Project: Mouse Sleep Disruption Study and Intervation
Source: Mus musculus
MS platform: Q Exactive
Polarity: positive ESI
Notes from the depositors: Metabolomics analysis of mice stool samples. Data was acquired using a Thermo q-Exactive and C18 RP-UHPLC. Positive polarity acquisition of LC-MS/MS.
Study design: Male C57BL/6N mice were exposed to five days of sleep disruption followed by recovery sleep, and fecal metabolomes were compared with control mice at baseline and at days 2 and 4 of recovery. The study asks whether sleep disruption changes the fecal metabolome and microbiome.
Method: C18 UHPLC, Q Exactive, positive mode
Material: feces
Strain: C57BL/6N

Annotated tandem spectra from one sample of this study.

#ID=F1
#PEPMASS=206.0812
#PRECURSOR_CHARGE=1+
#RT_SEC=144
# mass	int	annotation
73.065	0.089
91.054	0.035
105.070	0.034
118.065	0.794	C8H8N+ from *c1c[nH]c2ccccc12
119.069	0.063
119.085	0.034
130.065	0.647	C9H8N+ indolylmethyl (quinolinium)
131.067	0.052
132.081	0.185	C9H10N+ from *Cc1c[nH]c2ccccc12
142.065	0.031	C10H8N+ (loss of CH2O2 + H2O)
144.081	0.153	C10H10N+ (loss of CH2O3)
146.060	0.723	C9H8NO+ (loss of C2H4O2)
147.063	0.073
147.080	0.050
160.076	1.000	C10H10NO+ (loss of CH2O2)
161.079	0.098
161.132	0.071
170.060	0.355	C11H8NO+ (loss of 2 H2O)
171.063	0.043
188.070	0.982	C11H10NO2+ (loss of H2O)
189.074	0.118
206.081	0.578	precursor
Call: [M+H]+, C11H11NO3, O=C(O)C(O)Cc1c[nH]c2ccccc12, Indolelactic acid [level 2]

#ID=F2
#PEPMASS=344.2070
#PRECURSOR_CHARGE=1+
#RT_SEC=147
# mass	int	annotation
60.081	0.215	C3H10N+
70.065	0.039	C4H8N+
72.081	0.077	C4H10N+
84.081	0.050	C5H10N+
85.028	0.615	C4H5O2+
86.096	0.143	C5H12N+
95.085	0.465	C7H11+
96.089	0.035
109.101	0.054	C8H13+
119.085	0.212	C9H11+
137.096	0.224	C9H13O+
144.102	0.069	C7H14NO2+
147.080	0.149	C10H11O+
155.107	0.034	C9H15O2+
165.091	0.226	C10H13O2+
185.165	0.085
213.159	0.037
239.128	0.323	C13H19O4+
240.131	0.056
267.122	0.080	C14H19O5+ (loss of C3H11NO)
285.133	0.125	C14H21O6+ (loss of C3H9N)
344.206	1.000	precursor
Call: Level 3: CAR 10:2;O2 | C17H29NO6 | [M+H]+. Only the carbons, unsaturation and extra oxygens of the chain are known.

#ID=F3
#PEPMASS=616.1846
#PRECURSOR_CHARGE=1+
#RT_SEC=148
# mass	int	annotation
70.065	0.047
72.081	0.034
86.096	0.048
167.070	0.165	C9H11O3+
181.049	1.000	C9H9O4+
182.053	0.090
209.081	0.180	C11H13O4+
210.084	0.021
Call: Ion C26H34NO16+, likely [M+NH4]+ of C26H30O16; structure open. Estimated probability 0.92.

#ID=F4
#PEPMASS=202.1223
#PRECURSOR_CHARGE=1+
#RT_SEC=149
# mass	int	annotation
67.055	0.027	C5H7+
83.086	0.006
86.096	0.019	C5H12N+
93.070	0.006
95.085	0.015	C7H11+
107.085	0.007
109.101	0.059	C8H13+ (loss of C5H3NO)
114.055	0.008
119.085	0.007
130.065	0.012	C9H8N+ (loss of C4H8O)
131.974	0.008
137.096	0.006
146.060	0.015	C9H8NO+ (loss of C4H8)
155.106	0.018
158.060	0.007
159.092	0.006
173.083	0.006
173.117	0.044
174.056	0.037
174.091	0.269	C11H12NO+ (loss of C2H4)
175.095	0.026
202.122	1.000	precursor
Call: Ion formula C13H16NO+; adduct and structure open. Estimated probability 0.92.

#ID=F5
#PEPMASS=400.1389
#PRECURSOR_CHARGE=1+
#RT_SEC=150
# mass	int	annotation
70.065	0.284	C4H8N+
71.086	0.045	C5H11+
72.081	0.335	C4H10N+
84.081	0.187	C5H10N+
86.096	0.517	C5H12N+
89.107	0.089
107.049	0.304	C7H7O+
110.071	0.088
116.071	0.507	C5H10NO2+
120.081	0.049	C8H10N+
126.091	0.070	C7H12NO+
129.054	0.054	C6H9O3+
129.102	0.054
130.086	0.064	C6H12NO2+
165.018	0.112	C8H5O4+
167.070	0.052	C9H11O3+
179.034	0.561	C9H7O4+
183.029	0.062	C8H7O5+
259.081	0.106	C11H15O7+
285.075	1.000	C16H13O5+
286.079	0.198
400.141	0.110	precursor
Call: Ion C21H22NO7+, likely [M+H]+ of C21H21NO7; structure open. Estimated probability 0.95.

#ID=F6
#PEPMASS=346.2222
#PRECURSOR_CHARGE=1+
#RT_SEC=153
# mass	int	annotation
60.081	0.152	C3H10N+
69.070	0.067	C5H9+
70.065	0.083	C4H8N+
72.081	0.068	C4H10N+
81.070	0.074	C6H9+
84.081	0.142	C5H10N+
85.028	1.000	C4H5O2+
86.096	0.145	C5H12N+
93.070	0.060	C7H9+
95.085	0.097	C7H11+
97.101	0.073	C7H13+
107.085	0.055	C8H11+
139.112	0.247	C9H15O+
144.102	0.056	C7H14NO2+
157.122	0.059	C9H17O2+
241.143	0.609	C13H21O4+
242.147	0.082
255.174	0.087
273.184	0.153
287.148	0.062	C14H23O6+ (loss of C3H9N)
291.194	0.084
346.222	0.853	precursor
Call: CAR 10:1;O2, C17H31NO6, [M+H]+; acylcarnitine by its class-specific fragments.

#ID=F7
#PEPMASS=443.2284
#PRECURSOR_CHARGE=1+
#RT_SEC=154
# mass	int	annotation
60.056	0.077
70.029	0.100	C3H4NO+
70.065	0.372	C4H8N+
72.081	0.634	C4H10N+
84.045	0.041	C4H6NO+
84.081	0.321	C5H10N+
86.096	0.556	C5H12N+
97.076	0.110	C5H9N2+
107.049	0.095	C7H7O+
114.102	0.792	C5H12N3+
116.071	0.273	C5H10NO2+
120.081	0.121	C8H10N+
129.102	0.080	C6H13N2O+
131.129	0.424	C5H15N4+
156.077	0.103	C6H10N3O2+
225.090	0.173	C15H13O2+
266.113	0.043	C12H16N3O4+
267.101	0.102	C17H15O3+
284.122	0.044	C12H18N3O5+
303.133	0.041	C16H19N2O4+
397.207	0.111
443.228	1.000	precursor
Call: Ion C23H31N4O5+, likely [M+H]+ of C23H30N4O5; structure open. Estimated probability 0.93.

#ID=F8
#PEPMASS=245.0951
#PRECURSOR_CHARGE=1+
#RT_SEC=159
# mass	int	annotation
58.995	0.073	C2H3S+
76.039	0.028
84.081	0.040	C5H10N+
86.006	0.040	C3H4NS+
86.097	0.029
86.990	0.061	C3H3OS+
88.022	0.036	C3H6NS+
116.016	0.879	C4H6NOS+
117.020	0.045
125.096	0.023
142.068	0.259	C7H12NS+
143.072	0.026
144.011	0.435	C5H6NO2S+
145.015	0.030
162.022	0.680	C5H8NO3S+ (loss of C5H9N)
163.026	0.040
170.060	0.040
199.090	0.046	C9H15N2OS+ (loss of CH2O2)
245.095	1.000	precursor
Call: Ion C10H17N2O3S+, likely [M+H]+ of C10H16N2O3S; structure open. Class: Carboxylic acids and derivatives. Estimated probability 0.86.

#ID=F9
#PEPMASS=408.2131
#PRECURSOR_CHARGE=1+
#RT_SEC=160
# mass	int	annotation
70.065	0.145	C4H8N+
72.081	0.086	C4H10N+
84.081	0.171	C5H10N+
86.096	0.532	C5H12N+
88.039	0.026
102.055	0.128	C4H8NO2+
109.065	0.036
116.070	0.080	C5H10NO2+
120.081	0.162	C8H10N+
130.065	0.064	C9H8N+
130.086	0.043	C6H12NO2+
155.118	0.062	C8H15N2O+
156.102	0.133	C8H14NO2+
166.086	0.062	C9H12NO2+
170.117	0.140	C9H16NO2+
202.084	0.189
215.139	1.000	C10H19N2O3+
216.142	0.102
243.134	0.108	C11H19N2O4+
249.123	0.066	C13H17N2O3+
291.195	0.066	C18H27O3+
325.151	0.097
Call: Ion C20H30N3O6+, likely [M+H]+ of C20H29N3O6; structure open. Estimated probability 0.95.

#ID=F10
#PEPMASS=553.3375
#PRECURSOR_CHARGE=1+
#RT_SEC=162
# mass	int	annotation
70.065	0.219	C4H8N+
72.081	0.131	C4H10N+
84.081	0.500	C5H10N+
86.096	0.314	C5H12N+
98.096	0.196	C6H12N+
99.091	0.062	C5H11N2+
110.096	0.088	C7H12N+
116.071	0.089	C5H10NO2+
191.070	1.000	C11H11O3+
192.073	0.098
206.081	0.088	C11H12NO3+
206.117	0.072	C12H16NO2+
213.123	0.078	C10H17N2O3+
220.133	0.067	C13H18NO2+
248.128	0.458	C14H18NO3+
249.131	0.062
277.191	0.083	C16H25N2O2+
303.170	0.098	C17H23N2O3+
496.279	0.122	C28H38N3O5+ (loss of C3H7N)
498.296	0.107	C28H40N3O5+ (loss of C3H5N)
510.297	0.146	C29H40N3O5+ (loss of C2H5N)
553.338	0.483	precursor
Call: Ion C31H45N4O5+, likely [M+H]+ of C31H44N4O5; structure open. Estimated probability 0.93.

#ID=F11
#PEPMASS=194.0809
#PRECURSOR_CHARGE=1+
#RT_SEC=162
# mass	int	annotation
58.066	0.118	C3H8N+
79.055	0.025
80.049	0.036
83.049	0.028
89.060	0.034
106.065	0.199	C7H8N+ (loss of C3H4O3)
107.049	0.108	C7H7O+ (loss of C3H5NO2)
107.085	0.025
122.096	0.100	C8H12N+ (loss of C2O3)
124.039	0.042	C6H6NO2+ (loss of C4H6O)
132.080	0.040	C9H10N+ (loss of CH2O3)
133.101	0.045
135.044	0.404	C8H7O2+ (loss of C2H5NO)
135.116	0.033
136.047	0.045
145.028	0.107	C9H5O2+ (loss of CH7NO)
149.060	0.028
150.091	1.000	C9H12NO+ (loss of CO2)
151.095	0.104
153.054	0.030
177.054	0.173	C10H9O3+ (loss of NH3)
194.081	0.565	precursor
Call: Ion formula probably C10H12NO3+. Estimated probability 0.54.

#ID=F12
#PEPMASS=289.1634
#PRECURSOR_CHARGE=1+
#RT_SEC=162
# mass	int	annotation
81.070	0.162	C6H9+
93.070	0.195	C7H9+
95.085	0.264	C7H11+
97.065	0.130	C6H9O+
99.044	0.133	C5H7O2+
109.065	0.224	C7H9O+
121.065	0.692	C8H9O+
139.075	0.209	C8H11O2+
147.117	0.362	C11H15+
159.065	0.149	C7H11O4+
169.122	0.207	C10H17O2+
175.112	0.312	C12H15O+
189.127	0.230	C13H17O+
193.122	0.354	C12H17O2+ (loss of C2H8O4)
199.112	0.300	C14H15O+ (loss of H10O5)
207.138	0.190	C13H19O2+ (loss of CH6O4)
211.133	0.330	C12H19O3+ (loss of C2H6O3)
217.122	1.000	C14H17O2+ (loss of H8O4)
218.126	0.176
235.133	0.819	C14H19O3+ (loss of 3 H2O)
236.136	0.162
253.143	0.433	C14H21O4+ (loss of 2 H2O)
Call: Ion C14H25O6+, likely [M+H]+ of C14H24O6; structure open. Estimated probability 0.99.
Structure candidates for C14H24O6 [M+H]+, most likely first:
- 3,10-dihydroxy-4,9-dimethyldodec-6-enedioic acid, CC(CC=CCC(C)C(O)CC(=O)O)C(O)CC(=O)O: 0.30
- none of these: 0.70

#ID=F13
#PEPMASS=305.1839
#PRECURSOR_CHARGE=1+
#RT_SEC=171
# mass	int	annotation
67.055	0.029
81.070	0.029
84.081	0.033
93.070	0.025
95.086	0.096	C7H11+
108.081	0.059	C7H10N+
120.081	0.024
124.076	0.091	C7H10NO+
138.091	0.140	C8H12NO+
147.117	0.033
166.086	0.249	C9H12NO2+
167.092	0.024
168.102	0.051	C9H14NO2+
180.102	1.000	C10H14NO2+
181.105	0.161
245.128	0.145	C14H17N2O2+ (loss of C3H8O)
245.165	0.132	C15H21N2O+ (loss of C2H4O2)
246.133	0.030
246.168	0.032
287.138	0.180
288.143	0.039
305.185	0.113	precursor
Call: Ion formula C17H25N2O3+; adduct and structure open. Estimated probability 0.98.

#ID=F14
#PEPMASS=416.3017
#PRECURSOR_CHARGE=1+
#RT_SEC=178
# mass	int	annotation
60.081	0.187	C3H10N+
71.049	0.093	C4H7O+
81.070	0.076	C6H9+
84.081	0.033	C5H10N+
85.028	0.356	C4H5O2+
93.070	0.060	C7H9+
95.085	0.080	C7H11+
107.085	0.111	C8H11+
109.101	0.094	C8H13+
121.101	0.085	C9H13+
123.117	0.116	C9H15+
125.096	0.095	C8H13O+
135.117	0.042	C10H15+
143.107	0.141	C8H15O2+
144.101	0.049	C7H14NO2+
147.117	0.048	C11H15+
149.132	0.122	C11H17+
191.179	0.034	C14H23+
219.174	0.045	C15H23O+
237.185	0.063	C15H25O2+
321.205	0.033	C19H29O4+ (loss of C3H13NO2)
416.302	1.000	precursor
Call: acylcarnitine; CAR 15:1;O2; C22H41NO6; [M+H]+.

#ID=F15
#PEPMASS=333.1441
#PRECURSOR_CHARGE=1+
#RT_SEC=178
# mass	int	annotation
55.018	0.050	C3H3O+
131.049	0.080	C9H7O+
137.060	0.050	C8H9O2+
149.060	0.214	C9H9O2+
167.071	0.039
180.102	0.069	C10H14NO2+
194.081	0.045	C10H12NO3+
209.105	0.267	C11H15NO3+•
210.112	0.149	C11H16NO3+
213.102	0.058	C13H13N2O+
226.074	0.186	C13H10N2O2+•
227.118	0.052	C14H15N2O+
229.097	0.188	C13H13N2O2+
240.089	0.075
241.097	0.854	C14H13N2O2+ (loss of C3H8O3)
242.100	0.138
255.113	0.374	C15H15N2O2+ (loss of C2H6O3)
256.115	0.069
283.107	1.000	C16H15N2O3+ (loss of CH6O2)
284.111	0.206
301.118	0.467	C16H17N2O4+ (loss of CH4O)
302.121	0.090
Call: Ion C17H21N2O5+, likely [M+H]+ of C17H20N2O5; structure open. Estimated probability 0.94.

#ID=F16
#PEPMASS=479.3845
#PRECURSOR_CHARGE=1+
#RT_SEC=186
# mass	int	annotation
70.065	0.046	C4H8N+
72.081	0.650	C4H10N+
73.084	0.020
84.081	0.030
86.096	0.047
89.107	0.075	C4H13N2+
95.085	0.028	C7H11+
126.022	0.053
159.117	0.021	C12H15+
161.132	0.025	C12H17+
337.252	0.035
408.328	0.025
425.352	0.022
426.336	0.097	C28H44NO2+ (loss of 2 H2O + NH3)
427.341	0.030
443.363	0.119	C28H47N2O2+ (loss of 2 H2O)
444.348	0.128	C28H46NO3+ (loss of H2O + NH3)
445.353	0.054
461.373	0.160	C28H49N2O3+ (loss of H2O)
462.358	0.244	C28H48NO4+ (loss of NH3)
463.361	0.085
479.384	1.000	precursor
Call: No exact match. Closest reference: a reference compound, CC(CCC(=O)NCCCCN)C1CCC2C3C(O)CC4CC(O)CCC4(C)C3CCC12C ([M+H]+ 463.3894), shifted by +15.9949 (+O). That gives C28H50N2O4 ([M+H]+). Treat the relationship as a lead only.

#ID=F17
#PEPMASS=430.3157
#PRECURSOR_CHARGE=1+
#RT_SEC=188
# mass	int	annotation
55.055	0.022	C4H7+
70.065	0.038	C4H8N+
72.081	0.025	C4H10N+
81.070	0.055	C6H9+
84.081	0.081	C5H10N+
85.065	0.021	C5H9O+
86.096	0.048	C5H12N+
93.070	0.025	C7H9+
95.085	0.048	C7H11+
100.076	0.113	C5H10NO+
101.060	0.092	C5H9O2+
107.086	0.046	C8H11+
109.101	0.022	C8H13+
116.070	0.042	C5H10NO2+
121.101	0.052	C9H13+
123.080	0.046	C8H11O+
271.206	0.022
312.252	0.023	C18H34NO3+
330.265	0.024	C18H36NO4+
412.305	0.138	C23H42NO5+ (loss of H2O)
413.308	0.023
430.316	1.000	precursor
Call: Ion formula probably C23H44NO6+. Estimated probability 0.77.

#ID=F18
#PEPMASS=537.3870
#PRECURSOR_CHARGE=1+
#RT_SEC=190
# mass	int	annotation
70.065	0.065	C4H8N+
72.081	0.040
81.034	0.086	C5H5O+
81.070	0.045	C6H9+
84.081	1.000	C5H10N+
85.084	0.045
86.096	0.074	C5H12N+
95.086	0.050	C7H11+
110.060	0.135	C6H8NO+
116.070	0.045	C5H10NO2+
119.085	0.043	C9H11+
129.102	0.045	C6H13N2O+
130.086	0.167	C6H12NO2+
147.112	0.079	C6H15N2O2+
148.004	0.096
148.060	0.049	C5H10NO4+
161.132	0.027
183.065	0.066	C9H11O4+
206.055	0.089
501.366	0.102	C30H49N2O4+ (loss of 2 H2O)
519.377	0.054	C30H51N2O5+ (loss of H2O)
537.389	0.166	precursor
Call: Ion C30H53N2O6+, likely [M+H]+ of C30H52N2O6; structure open. Estimated probability 0.93.
Structure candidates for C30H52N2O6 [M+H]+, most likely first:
- Lys-bMCA, CC(CCC(=O)NC(CCCCN)C(=O)O)C1CCC2C3C(O)C(O)C4CC(O)CCC4(C)C3CCC12C (in silico): 0.07
- Lys-CA, CC(CCC(=O)NC(CCCCN)C(=O)O)C1CCC2C3C(O)CC4CC(O)CCC4(C)C3CC(O)C12C: 0.05
- none of these: 0.88

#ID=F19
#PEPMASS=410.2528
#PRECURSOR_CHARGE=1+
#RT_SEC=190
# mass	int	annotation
60.081	0.215	C3H10N+
85.028	1.000	C4H5O2+
86.032	0.042
96.044	0.136	C5H6NO+
123.044	0.356	C7H7O2+
124.047	0.020
144.102	0.051	C7H14NO2+
149.060	0.098	C9H9O2+
163.075	0.117	C10H11O2+
221.153	0.043	C14H21O2+
231.138	0.022
249.148	0.395	C15H21O3+
250.152	0.067
267.158	0.036
351.180	0.085	C19H27O6+ (loss of C3H9N)
410.252	0.637	precursor
Call: Fragments are those of a acylcarnitine. Mass fits CAR 15:4;O2, C22H35NO6, as [M+H]+.

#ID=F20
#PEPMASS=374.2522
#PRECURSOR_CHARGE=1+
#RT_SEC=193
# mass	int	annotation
60.081	0.217	C3H10N+
81.070	0.106	C6H9+
85.028	0.999	C4H5O2+
93.070	0.060	C7H9+
95.086	0.108	C7H11+
107.086	0.077	C8H11+
109.101	0.058	C8H13+
121.101	0.068	C9H13+
135.117	0.056	C10H15+
149.132	0.239	C11H17+
159.117	0.094	C12H15+
167.143	0.164	C11H19O+
231.159	0.437	C12H23O4+
232.094	0.109
232.162	0.057
297.170	0.062	C16H25O5+ (loss of C3H11NO)
315.178	0.083	C16H27O6+ (loss of C3H9N)
339.232	0.076
355.263	0.171
356.267	0.062
357.241	0.054
374.253	1.000	precursor
Call: CAR 12:1;O2, C19H35NO6, [M+H]+; acylcarnitine by its class-specific fragments.

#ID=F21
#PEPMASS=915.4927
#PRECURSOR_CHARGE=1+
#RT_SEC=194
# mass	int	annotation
73.029	0.305	C3H5O2+
95.085	0.475	C7H11+
97.028	0.366	C5H5O2+
107.085	0.240	C8H11+
109.101	0.422	C8H13+
115.039	0.235	C5H7O3+
121.101	0.260	C9H13+
135.117	0.270	C10H15+
141.018	1.000	C6H5O4+
147.117	0.230	C11H15+
149.132	0.330	C11H17+
161.132	0.222	C12H17+
175.148	0.220	C13H19+
177.164	0.212	C13H21+
189.163	0.261	C14H21+
201.163	0.336	C15H21+
203.179	0.247	C15H23+
215.179	0.229	C16H23+
421.346	0.847	C30H45O+
422.349	0.237
439.357	0.711	C30H47O2+
440.360	0.212
Call: Ion formula C46H75O18+; adduct and structure open. Estimated probability 0.99.

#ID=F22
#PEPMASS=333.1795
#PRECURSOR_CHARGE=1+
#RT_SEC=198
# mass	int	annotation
81.070	0.031
84.081	0.037
85.029	0.061	C4H5O2+
95.085	0.040
109.101	0.040	C8H13+
120.081	0.062	C8H10N+
137.059	0.036
149.060	0.149	C9H9O2+
162.092	0.052	C10H12NO+
227.117	0.036
228.125	0.042
241.134	0.036
243.149	0.053	C15H19N2O+ (loss of C3H6O3)
245.129	0.087	C14H17N2O2+ (loss of C4H8O2)
257.165	1.000	C16H21N2O+ (loss of C2H4O3)
258.168	0.157
260.151	0.073
297.184	0.040
301.154	0.263	C17H21N2O3+ (loss of CH4O)
302.159	0.156
303.167	0.038
333.180	0.501	precursor
Call: Ion C18H25N2O4+, likely [M+H]+ of C18H24N2O4; structure open. Estimated probability 0.95.

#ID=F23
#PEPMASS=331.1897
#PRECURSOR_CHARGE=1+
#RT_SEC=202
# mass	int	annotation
81.070	0.179	C6H9+
95.085	0.159	C7H11+
109.101	0.125	C8H13+
121.101	0.117	C9H13+
133.065	0.157	C9H9O+
133.101	0.143	C10H13+
135.117	0.126	C10H15+
136.039	0.427
147.116	0.144	C11H15+
149.060	0.979	C9H9O2+
154.050	0.126
161.132	0.150	C12H17+
173.096	0.117	C12H13O+
177.055	0.141	C10H9O3+
189.019	0.256
209.133	0.174	C16H17+
211.112	0.549	C15H15O+
249.165	0.126	C19H21+ (loss of CH6O4)
267.174	1.000	C19H23O+ (loss of CH2O2 + H2O)
268.178	0.228
285.184	0.494	C19H25O2+ (loss of CH2O2)
313.179	0.119	C20H25O3+ (loss of H2O)
Call: Ion formula C20H27O4+; adduct and structure open. Estimated probability 0.99.

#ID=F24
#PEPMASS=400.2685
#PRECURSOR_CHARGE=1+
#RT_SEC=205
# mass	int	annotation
60.081	0.171	C3H10N+
67.055	0.060	C5H7+
69.070	0.114	C5H9+
71.086	0.054	C5H11+
72.081	0.088	C4H10N+
79.054	0.049	C6H7+
81.070	0.120	C6H9+
85.028	0.310	C4H5O2+
91.054	0.052	C7H7+
93.070	0.074	C7H9+
95.085	0.125	C7H11+
107.085	0.054	C8H11+
109.101	0.058	C8H13+
119.085	0.098	C9H11+
133.101	0.051	C10H13+
135.117	0.121	C10H15+
144.102	0.071	C7H14NO2+
153.127	0.077	C10H17O+
161.132	0.134	C12H17+
179.143	0.066	C12H19O+
197.154	0.060	C12H21O2+
400.270	1.000	precursor
Call: Fragments are those of a acylcarnitine. Mass fits CAR 14:2;O2, C21H37NO6, as [M+H]+.

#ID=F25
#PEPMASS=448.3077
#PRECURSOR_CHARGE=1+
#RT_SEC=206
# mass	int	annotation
76.040	0.551	C2H6NO2+
81.070	0.221	C6H9+
95.086	0.248	C7H11+
105.070	0.194	C8H9+
107.086	0.241	C8H11+
121.101	0.177	C9H13+
133.101	0.221	C10H13+
136.062	0.556
145.101	0.183	C11H13+
158.081	0.315	C7H12NO3+
159.117	0.258	C12H15+
199.148	0.266	C15H19+
209.133	0.422	C16H17+
213.163	0.298	C16H21+
227.143	0.271	C16H19O+
227.179	0.189	C17H23+
271.205	0.190	C19H27O+
319.242	0.540	C24H31+
337.252	0.724	C24H33O+
338.255	0.195
412.284	1.000	C26H38NO3+ (loss of 2 H2O)
413.289	0.418
Call: Ion formula C26H42NO5+; adduct and structure open. Class: Steroids and steroid derivatives. Estimated probability 1.00.
